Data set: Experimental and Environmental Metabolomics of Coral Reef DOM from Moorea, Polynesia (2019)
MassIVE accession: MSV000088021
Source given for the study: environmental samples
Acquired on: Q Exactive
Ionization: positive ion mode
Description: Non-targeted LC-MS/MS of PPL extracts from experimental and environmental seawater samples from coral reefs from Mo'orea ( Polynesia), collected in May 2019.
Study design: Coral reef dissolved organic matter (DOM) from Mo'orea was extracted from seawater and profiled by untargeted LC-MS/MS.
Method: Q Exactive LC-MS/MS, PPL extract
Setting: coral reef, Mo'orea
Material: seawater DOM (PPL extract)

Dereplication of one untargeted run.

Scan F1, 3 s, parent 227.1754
83.086 4
100.112 100 C6H14N+
209.165 32 C12H21N2O+ loss of H2O
227.176 53 precursor
Call: Composition C12H23N2O2+; not identified further.

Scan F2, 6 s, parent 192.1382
91.054 4
100.076 7 C5H10NO+ loss of C7H8
109.065 3
119.049 100 C8H7O+ loss of C4H11N
146.060 4
192.138 98 precursor
Call: Composition C12H18NO+; not identified further. Likely class: Benzene and substituted derivatives.

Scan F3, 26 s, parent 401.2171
75.919 2
83.049 8 C5H7O+
101.060 32 C5H9O2+
107.086 2
111.044 57 C6H7O2+
119.085 2
129.055 76 C6H9O3+
147.065 47 C6H11O4+
149.096 3
159.080 2
165.092 2
169.086 2
183.102 35 C10H15O3+
201.112 100 C10H17O4+
255.161 6
329.159 3
355.191 3
401.219 5 precursor
Call: Composition C20H33O8+; not identified further. Likely class: Carboxylic acids and derivatives.

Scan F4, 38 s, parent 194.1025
84.045 16 C4H6NO+
85.029 9 C4H5O2+
88.039 35 C3H6NO2+
90.055 34 C3H8NO2+
96.044 42 C5H6NO+ loss of C2H10O4
98.060 21 C5H8NO+ loss of C2H8O4
99.044 8 C5H7O2+ loss of C2H9NO3
102.055 13 C4H8NO2+ loss of C3H8O3
116.071 29 C5H10NO2+ loss of C2H6O3
118.050 13 C4H8NO3+ loss of C3H8O2
126.055 22 C6H8NO2+ loss of CH8O3
134.081 23 C5H12NO3+ loss of C2H4O2
135.044 9
144.066 28 C6H10NO3+ loss of CH6O2
158.081 9 C7H12NO3+ loss of 2 H2O
162.076 100 C6H12NO4+ loss of CH4O
176.092 21 C7H14NO4+ loss of H2O
194.102 58 precursor
Call: Composition C7H16NO5+; not identified further. Likely class: Organooxygen compounds.

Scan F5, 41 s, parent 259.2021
83.049 2
83.086 3 C6H11+
100.112 80 C6H14N+
111.044 6 C6H7O2+
112.076 2
114.091 8 C6H12NO+
115.075 3
117.139 7 C6H17N2+
129.055 2
143.071 2
146.118 3
209.165 19 C12H21N2O+ loss of CH6O2
210.149 5 C12H20NO2+ loss of CH7NO
227.176 10 C12H23N2O2+ loss of CH4O
242.176 6 C13H24NO3+ loss of NH3
259.203 100 precursor
Call: Likely formula C13H26N2O3 ([M+H]+, ion C13H27N2O3+). Likely class: Fatty Acyls.
Possible structures for C13H26N2O3 [M+H]+ (probability): 45% methyl 6-(6-aminohexylamino)-6-oxohexanoate, COC(=O)CCCCC(=O)NCCCCCCN; 18% 7-(6-aminohexylamino)-7-oxoheptanoic acid, NCCCCCCNC(=O)CCCCCC(=O)O; 37% other

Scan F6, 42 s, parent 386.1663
83.049 11 C5H7O+
85.029 30 C4H5O2+
87.044 17 C4H7O2+
97.029 12 C5H5O2+
99.044 17 C5H7O2+
111.044 19 C6H7O2+
113.023 14 C5H5O3+
127.039 23 C6H7O3+
129.055 7 C6H9O3+
131.034 10 C5H7O4+
145.050 7 C6H9O4+
155.034 100 C7H7O4+
159.029 6 C6H7O5+
159.065 9 C7H11O4+
169.050 17 C8H9O4+
173.045 32 C7H9O5+
187.060 7 C8H11O5+
191.055 11 C7H11O6+
Call: Likely formula C14H24O11 ([M+NH4]+, ion C14H28NO11+). Likely class: Organooxygen compounds.

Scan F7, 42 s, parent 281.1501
126.055 1 C6H8NO2+
127.039 2 C6H7O3+
138.055 1 C7H8NO2+
147.092 7 C9H11N2+
165.102 2 C9H13N2O+
189.103 1 C11H13N2O+ loss of C3H8O3
203.119 1
204.087 2
221.129 2 C12H17N2O2+ loss of C2H4O2
231.111 2
235.144 2 C13H19N2O2+ loss of CH2O2
245.129 13 C14H17N2O2+ loss of 2 H2O
249.122 4
263.105 3
263.139 22 C14H19N2O3+ loss of H2O
263.179 1
264.124 2 C14H18NO4+ loss of NH3
281.150 100 precursor
Call: Composition C14H21N2O4+; not identified further.

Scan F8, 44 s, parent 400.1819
83.049 14 C5H7O+
85.029 22 C4H5O2+
87.044 15 C4H7O2+
97.029 10 C5H5O2+
99.044 23 C5H7O2+
111.044 27 C6H7O2+
113.023 16 C5H5O3+
127.039 33 C6H7O3+
129.055 8 C6H9O3+
131.034 10 C5H7O4+
141.055 7 C7H9O3+
145.050 12 C6H9O4+
155.034 100 C7H7O4+
169.050 51 C8H9O4+
173.045 35 C7H9O5+
187.060 22 C8H11O5+
205.071 8 C8H13O6+
365.126 8
Call: Likely formula C15H26O11 ([M+NH4]+, ion C15H30NO11+). Likely class: Organooxygen compounds.

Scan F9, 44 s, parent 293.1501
85.029 2 C4H5O2+
87.044 3 C4H7O2+
99.044 2 C5H7O2+
111.044 3 C6H7O2+
113.060 1 C6H9O2+
114.091 2 C6H12NO+
127.039 4 C6H7O3+
139.039 1 C7H7O3+
162.092 2 C10H12NO+
169.049 1 C8H9O4+
206.104 1
233.131 2
247.146 3
261.124 5 C14H17N2O3+ loss of CH4O
275.104 3
275.139 14 C15H19N2O3+ loss of H2O
276.123 1 C15H18NO4+ loss of NH3
293.151 100 precursor
Call: Ion formula probably C15H21N2O4+.

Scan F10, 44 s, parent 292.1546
84.044 1 C4H6NO+
96.081 1 C6H10N+
99.044 1 C5H7O2+
110.060 1 C6H8NO+
111.044 1 C6H7O2+
114.091 9 C6H12NO+
116.071 1 C5H10NO2+
126.055 1 C6H8NO2+
130.086 2 C6H12NO2+
138.055 1 C7H8NO2+
160.112 1 C11H14N+
232.134 2 C14H18NO2+ loss of C2H4O2
246.112 2 C14H16NO3+ loss of C2H6O
274.106 4
274.145 2 C16H20NO3+ loss of H2O
274.181 1
275.139 1
292.155 100 precursor
Call: Composition C16H22NO4+; not identified further.

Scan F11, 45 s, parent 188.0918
82.065 8 C5H8N+
83.049 21 C5H7O+
84.045 33 C4H6NO+
85.029 11 C4H5O2+
86.060 13 C4H8NO+
96.045 6 C5H6NO+ loss of C3H8O3
98.060 6 C5H8NO+ loss of C3H6O3
110.060 15 C6H8NO+ loss of C2H6O3
111.044 48 C6H7O2+ loss of C2H7NO2
114.055 16 C5H8NO2+ loss of C3H6O2
126.055 29 C6H8NO2+ loss of C2H6O2
128.071 100 C6H10NO2+ loss of C2H4O2
129.055 5 C6H9O3+ loss of C2H5NO
146.081 28 C6H12NO3+ loss of C2H2O
152.071 6 C8H10NO2+ loss of 2 H2O
156.066 12 C7H10NO3+ loss of CH4O
170.081 31 C8H12NO3+ loss of H2O
188.092 14 precursor
Call: Composition C8H14NO4+; not identified further. Likely class: Organooxygen compounds.

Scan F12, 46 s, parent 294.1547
83.049 11 C5H7O+
85.029 11 C4H5O2+
110.060 9 C6H8NO+
111.044 15 C6H7O2+
121.029 12 C7H5O2+
124.076 10 C7H10NO+
126.055 14 C6H8NO2+
134.060 13 C8H8NO+
139.039 10 C7H7O3+
144.066 10 C6H10NO3+
152.071 9 C8H10NO2+
160.097 12 C7H14NO3+
172.097 12 C8H14NO3+
212.092 11 C10H14NO4+ loss of C2H10O3
226.107 12 C11H16NO4+ loss of CH8O3
244.118 32 C11H18NO5+ loss of CH6O2
262.129 100 C11H20NO6+ loss of CH4O
276.119 19
Call: Likely formula C12H23NO7 ([M+H]+, ion C12H24NO7+).
